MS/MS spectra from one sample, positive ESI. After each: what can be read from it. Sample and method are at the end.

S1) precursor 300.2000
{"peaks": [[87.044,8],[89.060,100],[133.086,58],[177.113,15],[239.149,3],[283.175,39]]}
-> Hexaethylene glycol, OCCOCCOCCOCCOCCOCCO; C12H26O7, [M+NH4]+. No standard was run. Likely class: Organooxygen compounds. Estimated probability 0.94. tR 226 s.
Structure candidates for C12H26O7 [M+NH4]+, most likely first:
Hexaethylene glycol, OCCOCCOCCOCCOCCOCCO, p=94%
not listed, p=6%
Assigned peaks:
m/z 87.044 C4H7O2+
m/z 89.060 C4H9O2+ (*CCOCCO)
m/z 133.086 C6H13O3+ (*CCOCCOCCO)
m/z 283.175 C12H27O7+ (NH3 lost)

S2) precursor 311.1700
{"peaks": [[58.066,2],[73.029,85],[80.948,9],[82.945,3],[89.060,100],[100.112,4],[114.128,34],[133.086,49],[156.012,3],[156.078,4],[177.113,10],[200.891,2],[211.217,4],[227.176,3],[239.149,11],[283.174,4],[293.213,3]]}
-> Likely formula C13H26O8 ([M+H]+, ion C13H27O8+). Likely class: Carboxylic acids and derivatives. Estimated probability 0.96. tR 227 s.
Structure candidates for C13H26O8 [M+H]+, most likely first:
O=COCCOCCOCCOCCOCCOCCO, p=57%
O=C(O)CCOCCOCCOCCOCCOCCO, p=3%
not listed, p=40%
Assigned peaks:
m/z 73.029 C3H5O2+
m/z 89.060 C4H9O2+
m/z 133.086 C6H13O3+ (C7H14O5 lost)
m/z 177.113 C8H17O4+ (C5H10O4 lost)
m/z 239.149 C10H23O6+ (C3H4O2 lost)
m/z 283.174 C12H27O7+ (CO lost)

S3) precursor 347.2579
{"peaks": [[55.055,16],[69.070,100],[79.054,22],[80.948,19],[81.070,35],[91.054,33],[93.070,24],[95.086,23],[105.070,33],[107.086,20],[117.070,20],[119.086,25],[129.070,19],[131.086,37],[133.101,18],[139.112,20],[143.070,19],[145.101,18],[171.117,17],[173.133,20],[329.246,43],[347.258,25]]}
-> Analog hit: Dihydrotestosterone | CC12CCC3C(CCC4CC(=O)CCC43C)C1CCC2O | [M+H]+ | delta +56.0262 | +C3H4O. So [M+H]+ of C22H34O3. Treat the relationship as a lead only. tR 230 s.
Assigned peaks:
m/z 55.055 C4H7+
m/z 69.070 C5H9+
m/z 79.054 C6H7+
m/z 81.070 C6H9+
m/z 91.054 C7H7+
m/z 93.070 C7H9+
m/z 95.086 C7H11+
m/z 105.070 C8H9+
m/z 107.086 C8H11+
m/z 117.070 C9H9+
m/z 119.086 C9H11+
m/z 129.070 C10H9+
m/z 131.086 C10H11+
m/z 133.101 C10H13+
m/z 139.112 C9H15O+
m/z 145.101 C11H13+
m/z 171.117 C13H15+ (C9H20O3 lost)
m/z 173.133 C13H17+ (C9H18O3 lost)
m/z 347.258 precursor

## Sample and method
Source given for the study: environmental samples
Instrument: Q Exactive
Preparation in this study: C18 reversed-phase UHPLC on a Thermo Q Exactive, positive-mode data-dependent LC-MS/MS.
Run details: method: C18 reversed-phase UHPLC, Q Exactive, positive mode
Dataset: EMP 500 Metabolomics
MassIVE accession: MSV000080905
